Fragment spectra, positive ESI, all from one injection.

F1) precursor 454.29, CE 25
134.8876 (8), 136.1420 (8), 141.9938 (7), 167.0365 (8), 183.2057 (8), 192.8397 (8), 197.2163 (27), 199.0798 (17), 199.2026 (8), 218.0363 (7), 258.1411 (9), 283.7575 (29), 295.9402 (6), 313.2745 (89, C19H37O3+ (C2H8NO4P lost)), 351.6559 (8), 403.4763 (8), 413.7028 (9), 421.0892 (8), 432.2526 (9), 436.2828 (100, C21H43NO6P+ (H2O lost))
ID: Lipid: LPE 16:0 (C21H44NO7P, [M+H]+). Retention 69 s.

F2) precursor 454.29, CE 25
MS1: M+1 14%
197.2216 (8), 199.0823 (5), 283.7579 (9), 313.2745 (44, C19H37O3+ (C2H8NO4P lost)), 436.2830 (100, C21H43NO6P+ (H2O lost))
ID: [M+H]+ of LPE 16:0, C21H44NO7P (rule-based lipid annotation). Retention 78 s.

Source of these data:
Sample origin: Homo sapiens
Instrument: Thermo LTQ XL
Study design: Lipidomic profiling of lung tissue from non-small cell lung cancer patients (adenocarcinoma and squamous cell carcinoma) to find discriminant lipids. Tumor tissue was compared with paired adjacent and distant normal tissue, with discovery and validation sets.
Material: lung tissue
Method: reversed phase C18 UPLC, LTQ XL
Run details: chromatography: Reversed phase; ACQUITY UPLC BEH C18 (50 x 2.1mm,1.7um)
Title: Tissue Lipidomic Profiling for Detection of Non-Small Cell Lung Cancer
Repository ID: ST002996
